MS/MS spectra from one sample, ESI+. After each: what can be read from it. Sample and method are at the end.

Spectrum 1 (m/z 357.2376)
72.081 2 / 84.081 3 /
86.097 3 / 235.144 10 /
237.160 9 C13H21N2O2+ loss of C5H12O3 / 247.144 9 /
265.155 35 / 283.165 5 C14H23N2O4+ loss of C4H10O /
293.223 11 C17H29N2O2+ loss of CH2O2 + H2O / 309.217 47 C17H29N2O3+ loss of CH4O2 /
321.217 5 C18H29N2O3+ loss of 2 H2O / 339.228 100 C18H31N2O4+ loss of H2O /
357.238 4 C18H33N2O5+ precursor
Interpretation: Tentative composition C18H33N2O5+. This ion alone may not settle the call. RT 9.5 min.

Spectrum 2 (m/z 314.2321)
62.061 100 C2H8NO+ / 81.070 14 C6H9+ /
85.065 13 C5H9O+ / 86.097 10 C5H12N+ /
93.070 16 C7H9+ / 95.086 25 C7H11+ /
107.086 13 C8H11+ / 119.086 11 C9H11+ loss of C8H21NO4 /
133.102 14 C10H13+ loss of C7H19NO4 / 135.117 13 C10H15+ loss of C7H17NO4 /
153.091 9 C9H13O2+ loss of C8H19NO2 / 159.116 26 C12H15+ loss of C5H17NO4 /
175.148 20 / 199.148 33 C15H19+ loss of C2H13NO4 /
217.158 34 C15H21O+ loss of C2H11NO3 / 235.169 22 C15H23O2+ loss of C2H9NO2 /
278.212 45 C17H28NO2+ loss of 2 H2O / 296.222 48
Interpretation: Composition C17H32NO4+; not identified further. RT 9.4 min.

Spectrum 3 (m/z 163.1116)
55.019 2 C3H3O+ loss of C8H12 / 69.034 14 C4H5O+ loss of C7H10 /
79.055 4 C6H7+ loss of C5H8O / 81.070 5 C6H9+ loss of C5H6O /
91.054 2 C7H7+ loss of C4H8O / 93.070 17 C7H9+ loss of C4H6O /
95.086 2 C7H11+ loss of C4H4O / 105.070 7 C8H9+ loss of C3H6O /
107.086 16 C8H11+ loss of C3H4O / 117.070 3 C9H9+ loss of C2H6O /
119.086 7 C9H11+ loss of C2H4O / 121.065 2 C8H9O+ loss of C3H6 /
121.101 16 C9H13+ loss of C2H2O / 135.081 2 C9H11O+ loss of C2H4 /
135.117 12 C10H15+ loss of CO / 139.982 2 /
145.101 24 C11H13+ loss of H2O / 163.112 100 C11H15O+ precursor
Interpretation: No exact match. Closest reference: 3-(2-methylpropyl)-3a,4,5,6-tetrahydro-2-benzofuran-1(3h)-one, CC(C)CC1OC(=O)C2=CCCCC21 ([M+H-H2O]+ 177.1274), shifted by -14.0157 (-CH2). Ion formula C11H15O+. Treat the relationship as a lead only. RT 9.5 min.

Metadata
Sample origin: Caenorhabditis elegans
Instrument: Q Exactive HF
Method: MS2 acquisition: top5
Genotype: wild type (N2)
Material: spent medium (exo-metabolome)
Study: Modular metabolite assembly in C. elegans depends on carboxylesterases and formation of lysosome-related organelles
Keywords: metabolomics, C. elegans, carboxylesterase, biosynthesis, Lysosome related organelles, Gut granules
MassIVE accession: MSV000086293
